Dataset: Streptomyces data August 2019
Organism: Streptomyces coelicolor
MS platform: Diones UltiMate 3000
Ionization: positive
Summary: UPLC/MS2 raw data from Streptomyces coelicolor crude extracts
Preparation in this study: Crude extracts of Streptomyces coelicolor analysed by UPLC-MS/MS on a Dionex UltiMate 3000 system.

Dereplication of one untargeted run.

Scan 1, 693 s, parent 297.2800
strong (>30%): 57.0709 [C4H9+] 69.0709 [C5H9+] 71.0864 [C5H11+] 81.0708 [C6H9+] 83.0865 [C6H11+] 95.0863 [C7H11+] 97.0656 [C6H9O+] 97.1018 [C7H13+] 107.0861 [C8H11+ loss of C11H26O2] 109.1019 [C8H13+ loss of C11H24O2] 111.1174 [C8H15+ loss of C11H22O2] 121.1016 [C9H13+ loss of C10H24O2] 135.1168 [C10H15+ loss of C9H22O2] 149.1328 [C11H17+ loss of C8H20O2] 247.2419 265.2521 283.0301
medium (5-30%): 55.0554 [C4H7+] 85.1022 [C6H13+] 93.0704 [C7H9+] 111.0809 [C7H11O+ loss of C12H26O] 123.1174 [C9H15+ loss of C10H22O2] 137.1325 [C10H17+ loss of C9H20O2] 163.1488 [C12H19+ loss of C7H18O2] 177.1638 191.1791 250.9405 281.0510
Interpretation: Ion formula C19H37O2+; adduct and structure open. Class: Fatty Acyls. Confidence 1.00.

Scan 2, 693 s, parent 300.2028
strong (>30%): 89.0604 [C4H9O2+] 133.0861 [C6H13O3+ loss of C6H17NO4]
medium (5-30%): 177.1126 283.1747
weak (<5%): 56.0049 109.0042
Interpretation: Best structure, with high confidence: Hexaethylene glycol, OCCOCCOCCOCCOCCOCCO (C12H26O7, [M+NH4]+). Class: Organooxygen compounds. Confidence 0.94.
Ranked candidates for C12H26O7 [M+NH4]+: 0.94 Hexaethylene glycol, OCCOCCOCCOCCOCCOCCO; 0.06 something else

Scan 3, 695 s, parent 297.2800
strong (>30%): 57.0711 [C4H9+] 69.0708 [C5H9+] 71.0867 [C5H11+] 81.0710 [C6H9+] 83.0864 [C6H11+] 95.0865 [C7H11+] 97.1017 [C7H13+] 109.1019 [C8H13+ loss of C11H24O2] 111.1176 [C8H15+ loss of C11H22O2] 121.1020 [C9H13+ loss of C10H24O2] 135.1171 [C10H15+ loss of C9H22O2] 149.1323 247.2437 [C18H31+ loss of CH6O2]
medium (5-30%): 55.0554 [C4H7+] 85.1020 [C6H13+] 93.0709 [C7H9+] 97.0658 [C6H9O+] 107.0863 [C8H11+ loss of C11H26O2] 123.1178 [C9H15+ loss of C10H22O2] 125.0963 [C8H13O+ loss of C11H24O] 163.1488 [C12H19+ loss of C7H18O2] 169.1468 177.1643 178.0248 215.2390 [C14H31O+ loss of C5H6O] 265.2536 [C18H33O+ loss of CH4O] 281.0512 283.0309
Interpretation: Ion formula C19H37O2+; adduct and structure open. Class: Fatty Acyls. Confidence 1.00.
